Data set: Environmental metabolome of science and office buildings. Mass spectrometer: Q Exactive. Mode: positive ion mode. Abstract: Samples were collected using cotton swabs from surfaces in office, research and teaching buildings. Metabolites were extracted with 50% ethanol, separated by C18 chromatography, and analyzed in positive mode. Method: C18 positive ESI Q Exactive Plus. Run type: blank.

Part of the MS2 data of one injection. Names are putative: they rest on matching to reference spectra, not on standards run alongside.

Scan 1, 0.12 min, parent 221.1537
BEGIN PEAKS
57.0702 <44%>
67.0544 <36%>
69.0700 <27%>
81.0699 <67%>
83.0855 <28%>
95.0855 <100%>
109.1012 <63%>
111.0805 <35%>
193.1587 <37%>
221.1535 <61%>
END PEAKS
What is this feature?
Ion formula C14H21O2+; adduct and structure open. Estimated probability 1.00.
Peak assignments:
  221.1535 = C14H21O2+ (precursor)
  193.1587 = C13H21O+
  111.0805 = C7H11O+
  109.1012 = C8H13+
  95.0855 = C7H11+
  83.0855 = C6H11+
  81.0699 = C6H9+
  69.0700 = C5H9+
  67.0544 = C5H7+
  57.0702 = C4H9+

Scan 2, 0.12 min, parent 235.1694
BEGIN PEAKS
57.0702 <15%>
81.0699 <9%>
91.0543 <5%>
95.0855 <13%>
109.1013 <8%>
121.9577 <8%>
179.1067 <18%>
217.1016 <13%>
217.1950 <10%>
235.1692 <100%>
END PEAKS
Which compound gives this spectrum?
Likely formula C15H22O2 ([M+H]+, ion C15H23O2+). Estimated probability 0.94.
Peak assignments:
  235.1692 = C15H23O2+ (precursor)
  179.1067 = C11H15O2+
  109.1013 = C8H13+
  95.0855 = C7H11+
  91.0543 = C7H7+
  81.0699 = C6H9+
  57.0702 = C4H9+
Ranked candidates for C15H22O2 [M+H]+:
  3,5-Ditert-butyl-4-hydroxybenzaldehyde, CC(C)(C)c1cc(C=O)cc(C(C)(C)C)c1O (0.11)
  3,5-Di-tert-butylsalicylaldehyde, CC(C)(C)c1cc(C=O)c(O)c(C(C)(C)C)c1 (0.11)
  3,5-Di-tert-butylbenzoic acid, CC(C)(C)c1cc(C(=O)O)cc(C(C)(C)C)c1 (0.04)
  not listed (0.74)

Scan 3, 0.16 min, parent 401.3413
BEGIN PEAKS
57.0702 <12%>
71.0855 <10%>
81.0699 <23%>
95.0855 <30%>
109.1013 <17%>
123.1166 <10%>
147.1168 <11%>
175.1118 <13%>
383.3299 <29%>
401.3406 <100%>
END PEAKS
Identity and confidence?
Ion formula C27H45O2+; adduct and structure open. Class: Steroids and steroid derivatives. Estimated probability 1.00.
Peak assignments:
  401.3406 = C27H45O2+ (precursor)
  383.3299 = C27H43O+
  175.1118 = C12H15O+
  147.1168 = C11H15+
  123.1166 = C9H15+
  109.1013 = C8H13+
  95.0855 = C7H11+
  81.0699 = C6H9+
  71.0855 = C5H11+
  57.0702 = C4H9+

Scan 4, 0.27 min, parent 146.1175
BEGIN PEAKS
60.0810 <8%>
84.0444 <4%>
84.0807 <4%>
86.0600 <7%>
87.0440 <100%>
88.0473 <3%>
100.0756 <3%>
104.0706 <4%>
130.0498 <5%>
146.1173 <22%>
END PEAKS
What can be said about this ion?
Ion formula C7H16NO2+; adduct and structure open. Estimated probability 1.00.
Peak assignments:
  146.1173 = C7H16NO2+ (precursor)
  87.0440 = C4H7O2+
  86.0600 = C4H8NO+
  84.0807 = C5H10N+
  84.0444 = C4H6NO+
  60.0810 = C3H10N+

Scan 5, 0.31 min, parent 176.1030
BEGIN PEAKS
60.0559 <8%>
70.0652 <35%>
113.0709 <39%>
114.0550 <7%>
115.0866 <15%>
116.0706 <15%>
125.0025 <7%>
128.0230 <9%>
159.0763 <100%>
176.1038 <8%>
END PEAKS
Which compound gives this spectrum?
Level 3: C6H13N3O3 | [M+H]+ | Citrulline or isomer | NC(=O)NCCCC(N)C(=O)O. Class: Organic acids and derivatives / Carboxylic acids and derivatives.
Peak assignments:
  176.1038 = C6H14N3O3+ (precursor)
  159.0763 = C6H11N2O3+
  116.0706 = C5H10NO2+
  115.0866 = C5H11N2O+
  114.0550 = C5H8NO2+
  113.0709 = C5H9N2O+
  70.0652 = C4H8N+

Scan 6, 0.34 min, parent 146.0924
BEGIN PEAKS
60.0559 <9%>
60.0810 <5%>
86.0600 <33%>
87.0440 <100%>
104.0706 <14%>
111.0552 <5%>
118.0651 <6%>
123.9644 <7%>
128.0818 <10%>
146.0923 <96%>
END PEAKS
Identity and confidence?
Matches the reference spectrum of 4-guanidinobutanoic acid. Formula C5H11N3O2, ion [M+H]+, structure NC(N)=NCCCC(=O)O. (Organic acids and derivatives > Carboxylic acids and derivatives).
Peak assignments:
  146.0923 = C5H12N3O2+ (precursor)
  128.0818 = C5H10N3O+
  111.0552 = C5H7N2O+
  104.0706 = C4H10NO2+
  87.0440 = C4H7O2+ (*CCCC(=O)O)
  86.0600 = C4H8NO+
  60.0810 = C3H10N+

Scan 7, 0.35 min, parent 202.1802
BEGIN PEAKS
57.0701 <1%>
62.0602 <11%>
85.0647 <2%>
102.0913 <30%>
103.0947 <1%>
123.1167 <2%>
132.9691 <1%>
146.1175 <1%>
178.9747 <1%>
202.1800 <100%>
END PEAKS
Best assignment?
4-Hydroxy-1-(2-hydroxyethyl)-2,2,6,6-tetramethylpiperidine, C11H23NO2, [M+H]+, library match (level 2). SMILES CC1(C)CC(O)CC(C)(C)N1CCO Isomers are not excluded.
Peak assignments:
  202.1800 = C11H24NO2+ (precursor)
  146.1175 = C7H16NO2+
  123.1167 = C9H15+
  102.0913 = C5H12NO+
  85.0647 = C5H9O+
  62.0602 = C2H8NO+

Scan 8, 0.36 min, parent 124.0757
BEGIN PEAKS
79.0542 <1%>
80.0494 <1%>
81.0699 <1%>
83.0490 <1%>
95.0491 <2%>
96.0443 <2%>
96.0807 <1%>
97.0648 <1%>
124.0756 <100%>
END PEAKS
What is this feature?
Ion formula C7H10NO+; adduct and structure open. Estimated probability 1.00.
Peak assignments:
  124.0756 = C7H10NO+ (precursor)
  97.0648 = C6H9O+
  96.0807 = C6H10N+
  96.0443 = C5H6NO+
  95.0491 = C6H7O+
  83.0490 = C5H7O+
  81.0699 = C6H9+
  80.0494 = C5H6N+
  79.0542 = C6H7+

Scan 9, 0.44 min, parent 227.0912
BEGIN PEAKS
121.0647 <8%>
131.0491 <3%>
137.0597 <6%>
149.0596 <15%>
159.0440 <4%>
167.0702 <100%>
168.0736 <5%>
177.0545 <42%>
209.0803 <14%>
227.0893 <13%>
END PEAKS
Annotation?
Likely formula C11H14O5 ([M+H]+, ion C11H15O5+). Estimated probability 0.98.
Peak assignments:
  227.0893 = C11H15O5+ (precursor)
  209.0803 = C11H13O4+
  177.0545 = C10H9O3+
  167.0702 = C9H11O3+
  159.0440 = C10H7O2+
  149.0596 = C9H9O2+
  137.0597 = C8H9O2+
  121.0647 = C8H9O+

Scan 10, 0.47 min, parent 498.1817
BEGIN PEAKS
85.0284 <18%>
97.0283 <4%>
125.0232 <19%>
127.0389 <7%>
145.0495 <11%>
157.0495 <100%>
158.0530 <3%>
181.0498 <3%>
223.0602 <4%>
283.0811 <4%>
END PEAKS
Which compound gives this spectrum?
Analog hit: Orcinol gentiobioside | Cc1cc(O)cc(OC2OC(COC3OC(CO)C(O)C(O)C3O)C(O)C(O)C2O)c1 | [M+NH4]+ | delta +31.9898 | +O2. Ion C19H32NO14+, neutral C19H28O14. Reads as two more oxygens. The formula is firmer than the structure.
Peak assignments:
  223.0602 = C11H11O5+
  181.0498 = C9H9O4+
  157.0495 = C7H9O4+
  145.0495 = C6H9O4+
  127.0389 = C6H7O3+
  85.0284 = C4H5O2+

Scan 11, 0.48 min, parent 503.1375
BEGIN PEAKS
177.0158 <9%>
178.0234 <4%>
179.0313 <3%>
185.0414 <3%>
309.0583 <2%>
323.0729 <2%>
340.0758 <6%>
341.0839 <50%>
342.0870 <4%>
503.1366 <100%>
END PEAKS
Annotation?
Likely formula C19H28O14 ([M+Na]+, ion C19H28NaO14+). Class: Organooxygen compounds. Estimated probability 0.99.
Peak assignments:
  503.1366 = C19H28NaO14+ (precursor)
  341.0839 = C13H18NaO9+
  340.0758 = C13H17NaO9+•
  309.0583 = C12H14NaO8+
  185.0414 = C6H10NaO5+
  179.0313 = C7H8NaO4+
  177.0158 = C7H6NaO4+
Ranked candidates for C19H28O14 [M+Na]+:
  COc1cc(O)cc(OC2OC(CO)C(O)C(O)C2O)c1OC1OC(CO)C(O)C(O)C1O (in silico) (0.11)
  COc1c(OC2OC(CO)C(O)C(O)C2O)ccc(OC2OC(CO)C(O)C(O)C2O)c1O (in silico) (0.04)
  COc1cc(OC2OC(CO)C(O)C(O)C2O)cc(O)c1OC1OC(CO)C(O)C(O)C1O (in silico) (0.04)
  not listed (0.81)

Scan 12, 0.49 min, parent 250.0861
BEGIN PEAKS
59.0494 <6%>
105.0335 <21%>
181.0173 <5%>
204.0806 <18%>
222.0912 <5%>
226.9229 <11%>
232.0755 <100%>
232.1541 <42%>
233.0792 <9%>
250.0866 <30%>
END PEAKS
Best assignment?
Likely formula C16H11NO2 ([M+H]+, ion C16H12NO2+). Estimated probability 0.93.
Peak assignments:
  250.0866 = C16H12NO2+ (precursor)
  232.0755 = C16H10NO+
  222.0912 = C15H12NO+
  204.0806 = C15H10N+
  105.0335 = C7H5O+

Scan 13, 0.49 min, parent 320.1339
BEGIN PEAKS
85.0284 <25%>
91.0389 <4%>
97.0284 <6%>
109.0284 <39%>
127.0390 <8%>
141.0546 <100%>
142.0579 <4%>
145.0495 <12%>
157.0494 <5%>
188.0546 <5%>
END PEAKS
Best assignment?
Ion formula C13H22NO8+; adduct and structure open. Class: Organooxygen compounds. Estimated probability 1.00.
Peak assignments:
  188.0546 = C7H10NO5+
  157.0494 = C7H9O4+
  145.0495 = C6H9O4+
  141.0546 = C7H9O3+
  127.0390 = C6H7O3+
  109.0284 = C6H5O2+
  97.0284 = C5H5O2+
  85.0284 = C4H5O2+

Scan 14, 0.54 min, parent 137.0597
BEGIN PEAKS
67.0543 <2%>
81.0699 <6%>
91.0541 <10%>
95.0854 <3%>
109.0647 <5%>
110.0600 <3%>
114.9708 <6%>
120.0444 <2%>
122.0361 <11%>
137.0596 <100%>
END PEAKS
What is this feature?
Ion formula C8H9O2+; adduct and structure open. May be an in-source fragment. Estimated probability 1.00.
Peak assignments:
  137.0596 = C8H9O2+ (precursor)
  122.0361 = C7H6O2+•
  109.0647 = C7H9O+
  91.0541 = C7H7+
  81.0699 = C6H9+
  67.0543 = C5H7+

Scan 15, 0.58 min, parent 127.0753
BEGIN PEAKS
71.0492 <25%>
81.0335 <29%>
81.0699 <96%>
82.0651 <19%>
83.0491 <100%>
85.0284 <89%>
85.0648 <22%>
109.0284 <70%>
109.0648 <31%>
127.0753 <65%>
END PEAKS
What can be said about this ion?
Ion formula C7H11O2+; adduct and structure open. Estimated probability 1.00.
Peak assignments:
  127.0753 = C7H11O2+ (precursor)
  109.0648 = C7H9O+
  85.0648 = C5H9O+
  85.0284 = C4H5O2+
  83.0491 = C5H7O+
  81.0699 = C6H9+
  81.0335 = C5H5O+
  71.0492 = C4H7O+

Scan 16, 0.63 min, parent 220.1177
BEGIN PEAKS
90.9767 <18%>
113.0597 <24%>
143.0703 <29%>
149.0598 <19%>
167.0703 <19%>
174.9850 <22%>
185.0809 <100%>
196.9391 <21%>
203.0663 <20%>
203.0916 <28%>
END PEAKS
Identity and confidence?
Likely formula C9H14O5 ([M+NH4]+, ion C9H18NO5+). Estimated probability 0.99.
Peak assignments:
  203.0916 = C9H15O5+
  185.0809 = C9H13O4+
  167.0703 = C9H11O3+
  149.0598 = C9H9O2+
  143.0703 = C7H11O3+
  113.0597 = C6H9O2+
Ranked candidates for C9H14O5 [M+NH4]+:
  Asperochrin E, CC1OC(=O)C2CC(O)(C(C)O)OC12 (0.04)
  3-hydroxy-4-(6-oxooxan-2-yl)butanoic acid, O=C(O)CC(O)CC1CCCC(=O)O1 (0.04)
  Buergerinin B, CC1(O)CC(O)C2(O)CC(=O)OCC12 (0.03)
  not listed (0.89)

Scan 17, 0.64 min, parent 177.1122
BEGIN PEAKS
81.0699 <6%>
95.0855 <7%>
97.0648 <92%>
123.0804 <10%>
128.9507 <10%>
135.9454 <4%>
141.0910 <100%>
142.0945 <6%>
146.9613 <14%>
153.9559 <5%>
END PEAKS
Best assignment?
Likely formula C8H16O4 ([M+H]+, ion C8H17O4+). Estimated probability 0.96.
Peak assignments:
  141.0910 = C8H13O2+
  123.0804 = C8H11O+
  97.0648 = C6H9O+
  95.0855 = C7H11+
  81.0699 = C6H9+
Ranked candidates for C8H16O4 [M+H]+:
  CC(O)C1(O)CCC(O)OC1C (in silico) (0.18)
  2,3-Dihydropyrenophorolic acid, CC(O)CCC(O)CCC(=O)O (0.04)
  not listed (0.78)

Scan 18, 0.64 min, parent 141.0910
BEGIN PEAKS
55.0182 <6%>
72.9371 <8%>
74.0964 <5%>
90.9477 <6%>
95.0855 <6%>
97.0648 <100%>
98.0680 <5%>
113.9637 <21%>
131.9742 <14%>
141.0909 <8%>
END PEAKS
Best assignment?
Ion formula C8H13O2+; adduct and structure open. May be an in-source fragment. Estimated probability 1.00.
Peak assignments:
  141.0909 = C8H13O2+ (precursor)
  97.0648 = C6H9O+
  95.0855 = C7H11+
  55.0182 = C3H3O+

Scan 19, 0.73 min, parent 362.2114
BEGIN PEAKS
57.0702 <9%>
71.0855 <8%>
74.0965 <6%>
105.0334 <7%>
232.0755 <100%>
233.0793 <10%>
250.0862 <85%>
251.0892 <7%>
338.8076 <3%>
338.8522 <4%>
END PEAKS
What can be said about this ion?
Formula C24H27NO2, ion [M+H]+. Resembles Octocrylene (CCCCC(CC)COC(=O)C(C#N)=C(c1ccccc1)c1ccccc1) but not peak for peak; possibly an isomer. Compound class: Benzenoids / Benzene and substituted derivatives.
Peak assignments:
  250.0862 = C16H12NO2+
  232.0755 = C16H10NO+
  105.0334 = C7H5O+
  71.0855 = C5H11+
  57.0702 = C4H9+

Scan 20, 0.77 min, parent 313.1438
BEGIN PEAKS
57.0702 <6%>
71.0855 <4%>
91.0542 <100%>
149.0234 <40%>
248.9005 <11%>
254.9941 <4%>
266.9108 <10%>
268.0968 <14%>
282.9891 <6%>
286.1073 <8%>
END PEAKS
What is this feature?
Benzyl butyl phthalate, CCCCOC(=O)c1ccccc1C(=O)OCc1ccccc1 or a close isomer (C19H20O4, [M+H]+). Class: Benzene and substituted derivatives. Estimated probability 0.92.
Peak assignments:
  149.0234 = C8H5O3+
  91.0542 = C7H7+
  57.0702 = C4H9+
Ranked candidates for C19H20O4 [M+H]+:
  Benzyl butyl phthalate, CCCCOC(=O)c1ccccc1C(=O)OCc1ccccc1 (0.49)
  not listed (0.51)

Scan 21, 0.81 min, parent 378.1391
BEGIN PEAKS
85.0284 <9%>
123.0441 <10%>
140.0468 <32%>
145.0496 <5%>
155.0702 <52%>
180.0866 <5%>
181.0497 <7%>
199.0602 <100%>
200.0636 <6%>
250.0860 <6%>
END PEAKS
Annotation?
Glucosyringic acid, COc1cc(C(=O)O)cc(OC)c1OC1OC(CO)C(O)C(O)C1O or a close isomer (C15H20O10, [M+NH4]+). Class: Tannins. Estimated probability 0.94.
Peak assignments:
  199.0602 = C9H11O5+
  181.0497 = C9H9O4+
  180.0866 = C6H14NO5+
  155.0702 = C8H11O3+
  145.0496 = C6H9O4+
  140.0468 = C7H8O3+•
  123.0441 = C7H7O2+
  85.0284 = C4H5O2+
Ranked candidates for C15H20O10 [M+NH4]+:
  Glucosyringic acid, COc1cc(C(=O)O)cc(OC)c1OC1OC(CO)C(O)C(O)C1O (0.40)
  Benzoic acid + 1O, 2MeO, O-Hex, COc1cc(C(=O)OC2OC(CO)C(O)C(O)C2O)cc(OC)c1O (0.12)
  not listed (0.48)

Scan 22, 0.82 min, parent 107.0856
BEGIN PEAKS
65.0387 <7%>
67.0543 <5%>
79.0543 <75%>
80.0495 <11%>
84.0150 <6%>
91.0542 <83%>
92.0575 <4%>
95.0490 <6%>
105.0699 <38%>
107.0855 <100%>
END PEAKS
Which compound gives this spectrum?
Ion formula C8H11+; adduct and structure open. Estimated probability 1.00.
Peak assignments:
  107.0855 = C8H11+ (precursor)
  91.0542 = C7H7+
  79.0543 = C6H7+
  67.0543 = C5H7+
  65.0387 = C5H5+
Ranked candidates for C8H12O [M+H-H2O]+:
  2,5-dimethylcyclohexa-2,4-dien-1-ol, CC1=CC=C(C)C(O)C1 (0.07)
  1,5-dimethylcyclohexa-2,4-dien-1-ol, CC1=CC=CC(C)(O)C1 (0.06)
  1,4-dimethylcyclohexa-2,4-dien-1-ol, CC1=CCC(C)(O)C=C1 (0.05)
  not listed (0.82)

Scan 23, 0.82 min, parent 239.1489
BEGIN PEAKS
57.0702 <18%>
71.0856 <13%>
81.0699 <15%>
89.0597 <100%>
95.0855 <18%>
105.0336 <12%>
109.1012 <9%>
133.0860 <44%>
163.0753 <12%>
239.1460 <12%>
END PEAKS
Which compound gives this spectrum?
Ion formula C10H23O6+; adduct and structure open. Estimated probability 0.98.
Peak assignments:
  239.1460 = C10H23O6+ (precursor)
  133.0860 = C6H13O3+
  109.1012 = C8H13+
  105.0336 = C7H5O+
  95.0855 = C7H11+
  89.0597 = C4H9O2+
  81.0699 = C6H9+
  71.0856 = C5H11+
  57.0702 = C4H9+
Ranked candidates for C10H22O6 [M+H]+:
  pentaethylene glycol, OCCOCCOCCOCCOCCO (0.30)
  not listed (0.70)

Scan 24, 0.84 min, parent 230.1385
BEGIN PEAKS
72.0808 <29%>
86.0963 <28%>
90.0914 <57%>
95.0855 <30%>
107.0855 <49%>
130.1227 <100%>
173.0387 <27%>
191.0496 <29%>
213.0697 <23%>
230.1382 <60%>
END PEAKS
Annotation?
Ion formula C11H20NO4+; adduct and structure open. Estimated probability 0.99.
Peak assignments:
  230.1382 = C11H20NO4+ (precursor)
  107.0855 = C8H11+
  95.0855 = C7H11+

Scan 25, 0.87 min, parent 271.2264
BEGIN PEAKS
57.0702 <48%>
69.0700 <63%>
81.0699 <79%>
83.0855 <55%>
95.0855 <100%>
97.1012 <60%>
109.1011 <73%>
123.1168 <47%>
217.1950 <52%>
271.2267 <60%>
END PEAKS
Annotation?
Level 3: related to the [M+H-H2O]+ ion of 8-hydroxy-8-(3-octyloxiran-2-yl)octanoic acid, CCCCCCCCC1OC1C(O)CCCCCCC(=O)O, with -C2H2 (-26.0157 Da). That gives C16H31O3+. The formula is firmer than the structure.
Peak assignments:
  271.2267 = C16H31O3+ (precursor)
  217.1950 = C16H25+
  123.1168 = C9H15+
  109.1011 = C8H13+
  97.1012 = C7H13+
  95.0855 = C7H11+
  83.0855 = C6H11+
  81.0699 = C6H9+
  69.0700 = C5H9+
  57.0702 = C4H9+

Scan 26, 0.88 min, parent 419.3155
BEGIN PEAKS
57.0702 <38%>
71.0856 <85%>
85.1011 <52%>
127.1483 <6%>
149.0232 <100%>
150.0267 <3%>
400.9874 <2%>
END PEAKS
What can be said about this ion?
Ion formula C26H43O4+; adduct and structure open. Class: Benzene and substituted derivatives. Estimated probability 1.00.
Peak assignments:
  149.0232 = C8H5O3+
  127.1483 = C9H19+
  85.1011 = C6H13+
  71.0856 = C5H11+
  57.0702 = C4H9+

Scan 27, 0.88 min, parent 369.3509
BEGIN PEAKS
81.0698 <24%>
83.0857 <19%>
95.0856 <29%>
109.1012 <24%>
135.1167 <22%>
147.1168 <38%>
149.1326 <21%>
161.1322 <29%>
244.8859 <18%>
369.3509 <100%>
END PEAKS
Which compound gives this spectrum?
Ion formula C27H45+; adduct and structure open. Class: Steroids and steroid derivatives. Estimated probability 1.00.
Peak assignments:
  369.3509 = C27H45+ (precursor)
  161.1322 = C12H17+
  149.1326 = C11H17+
  147.1168 = C11H15+
  135.1167 = C10H15+
  109.1012 = C8H13+
  95.0856 = C7H11+
  83.0857 = C6H11+
  81.0698 = C6H9+

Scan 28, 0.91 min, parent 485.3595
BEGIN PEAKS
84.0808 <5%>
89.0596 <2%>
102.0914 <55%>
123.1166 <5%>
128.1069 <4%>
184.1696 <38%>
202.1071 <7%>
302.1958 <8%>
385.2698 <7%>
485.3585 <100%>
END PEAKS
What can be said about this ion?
Likely formula C26H48N2O6 ([M+H]+, ion C26H49N2O6+). Class: Piperidines. Estimated probability 0.98.
Peak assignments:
  485.3585 = C26H49N2O6+ (precursor)
  385.2698 = C20H37N2O5+
  302.1958 = C15H28NO5+
  202.1071 = C9H16NO4+
  184.1696 = C11H22NO+
  128.1069 = C7H14NO+
  123.1166 = C9H15+
  102.0914 = C5H12NO+
  84.0808 = C5H10N+
Ranked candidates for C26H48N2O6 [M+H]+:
  CC1(C)CC(OC(=O)CCC(=O)OC2CC(C)(C)N(CCO)C(C)(C)C2)CC(C)(C)N1CCO (0.49)
  CCON1C(C)(C)CC(OC(=O)CCC(=O)OC2CC(C)(C)N(OCC)C(C)(C)C2)CC1(C)C (0.05)
  not listed (0.46)

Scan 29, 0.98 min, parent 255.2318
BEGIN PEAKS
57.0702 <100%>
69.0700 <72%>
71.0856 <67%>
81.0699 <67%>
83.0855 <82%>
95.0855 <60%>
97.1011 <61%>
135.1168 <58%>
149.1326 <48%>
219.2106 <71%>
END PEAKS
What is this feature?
Ion formula C16H31O2+; adduct and structure open. Class: Fatty Acyls. Estimated probability 1.00.
Peak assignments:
  219.2106 = C16H27+
  135.1168 = C10H15+
  97.1011 = C7H13+
  95.0855 = C7H11+
  83.0855 = C6H11+
  81.0699 = C6H9+
  71.0856 = C5H11+
  69.0700 = C5H9+
  57.0702 = C4H9+

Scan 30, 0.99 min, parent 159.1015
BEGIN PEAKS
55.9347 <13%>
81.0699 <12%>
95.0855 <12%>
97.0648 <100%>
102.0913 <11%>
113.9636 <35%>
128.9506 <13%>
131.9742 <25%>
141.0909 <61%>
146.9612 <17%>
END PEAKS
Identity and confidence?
Likely formula C8H14O3 ([M+H]+, ion C8H15O3+). Estimated probability 0.97.
Peak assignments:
  141.0909 = C8H13O2+
  97.0648 = C6H9O+
  95.0855 = C7H11+
  81.0699 = C6H9+

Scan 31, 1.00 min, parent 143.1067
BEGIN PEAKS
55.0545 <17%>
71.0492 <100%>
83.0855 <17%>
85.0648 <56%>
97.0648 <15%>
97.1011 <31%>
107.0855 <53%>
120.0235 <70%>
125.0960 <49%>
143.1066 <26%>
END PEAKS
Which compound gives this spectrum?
Ion formula C8H15O2+; adduct and structure open. Estimated probability 1.00.
Peak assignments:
  143.1066 = C8H15O2+ (precursor)
  125.0960 = C8H13O+
  107.0855 = C8H11+
  97.1011 = C7H13+
  97.0648 = C6H9O+
  85.0648 = C5H9O+
  83.0855 = C6H11+
  71.0492 = C4H7O+
  55.0545 = C4H7+

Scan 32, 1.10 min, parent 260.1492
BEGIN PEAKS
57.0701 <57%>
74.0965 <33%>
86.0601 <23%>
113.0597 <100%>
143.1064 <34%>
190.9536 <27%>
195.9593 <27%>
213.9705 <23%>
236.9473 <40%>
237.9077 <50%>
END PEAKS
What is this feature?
Ion formula C12H22NO5+; adduct and structure open. Estimated probability 0.94.
Peak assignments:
  143.1064 = C8H15O2+
  113.0597 = C6H9O2+
  86.0601 = C4H8NO+
  74.0965 = C4H12N+
  57.0701 = C4H9+

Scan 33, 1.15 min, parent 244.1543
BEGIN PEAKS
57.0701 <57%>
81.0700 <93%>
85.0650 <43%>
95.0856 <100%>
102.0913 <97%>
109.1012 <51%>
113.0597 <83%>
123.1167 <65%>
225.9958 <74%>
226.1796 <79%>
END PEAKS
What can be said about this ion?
Ion formula C12H22NO4+; adduct and structure open. Estimated probability 1.00.
Peak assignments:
  123.1167 = C9H15+
  113.0597 = C6H9O2+
  109.1012 = C8H13+
  95.0856 = C7H11+
  85.0650 = C5H9O+
  81.0700 = C6H9+
  57.0701 = C4H9+

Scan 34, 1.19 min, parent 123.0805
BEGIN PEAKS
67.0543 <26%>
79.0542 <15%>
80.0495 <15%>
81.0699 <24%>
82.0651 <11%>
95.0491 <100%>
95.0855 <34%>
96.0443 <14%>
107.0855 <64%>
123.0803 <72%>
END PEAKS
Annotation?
Ion formula C8H11O+; adduct and structure open. Estimated probability 1.00.
Peak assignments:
  123.0803 = C8H11O+ (precursor)
  95.0855 = C7H11+
  95.0491 = C6H7O+
  81.0699 = C6H9+
  79.0542 = C6H7+
  67.0543 = C5H7+

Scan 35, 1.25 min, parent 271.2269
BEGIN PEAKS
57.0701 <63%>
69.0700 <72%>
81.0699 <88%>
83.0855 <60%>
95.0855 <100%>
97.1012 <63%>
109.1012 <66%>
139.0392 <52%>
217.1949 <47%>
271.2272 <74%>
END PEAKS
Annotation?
Ion formula C16H31O3+; adduct and structure open. Estimated probability 0.97.
Peak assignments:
  271.2272 = C16H31O3+ (precursor)
  217.1949 = C16H25+
  109.1012 = C8H13+
  97.1012 = C7H13+
  95.0855 = C7H11+
  83.0855 = C6H11+
  81.0699 = C6H9+
  69.0700 = C5H9+
  57.0701 = C4H9+

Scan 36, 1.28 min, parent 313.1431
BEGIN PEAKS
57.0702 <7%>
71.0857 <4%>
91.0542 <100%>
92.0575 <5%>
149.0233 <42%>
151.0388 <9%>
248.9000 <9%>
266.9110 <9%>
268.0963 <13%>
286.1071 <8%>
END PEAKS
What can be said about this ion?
Benzyl butyl phthalate, CCCCOC(=O)c1ccccc1C(=O)OCc1ccccc1 or a close isomer (C19H20O4, [M+H]+). Class: Benzene and substituted derivatives. Estimated probability 0.92.
Peak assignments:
  151.0388 = C8H7O3+
  149.0233 = C8H5O3+
  91.0542 = C7H7+
  57.0702 = C4H9+
Ranked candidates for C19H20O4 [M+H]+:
  Benzyl butyl phthalate, CCCCOC(=O)c1ccccc1C(=O)OCc1ccccc1 (0.49)
  not listed (0.51)

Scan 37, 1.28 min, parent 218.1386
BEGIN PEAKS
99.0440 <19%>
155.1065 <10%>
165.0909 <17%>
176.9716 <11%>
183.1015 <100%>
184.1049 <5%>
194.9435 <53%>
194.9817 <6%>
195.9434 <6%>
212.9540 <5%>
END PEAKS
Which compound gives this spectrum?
Likely formula C10H16O4 ([M+NH4]+, ion C10H20NO4+). Estimated probability 0.99.
Peak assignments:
  183.1015 = C10H15O3+
  165.0909 = C10H13O2+
  155.1065 = C9H15O2+
  99.0440 = C5H7O2+

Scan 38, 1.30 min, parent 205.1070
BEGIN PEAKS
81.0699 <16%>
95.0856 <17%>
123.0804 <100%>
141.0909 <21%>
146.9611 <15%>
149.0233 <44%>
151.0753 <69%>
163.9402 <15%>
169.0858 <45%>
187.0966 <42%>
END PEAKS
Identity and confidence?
Likely formula C9H16O5 ([M+H]+, ion C9H17O5+). Estimated probability 0.94.
Peak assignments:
  187.0966 = C9H15O4+
  169.0858 = C9H13O3+
  151.0753 = C9H11O2+
  141.0909 = C8H13O2+
  123.0804 = C8H11O+
  95.0856 = C7H11+
  81.0699 = C6H9+
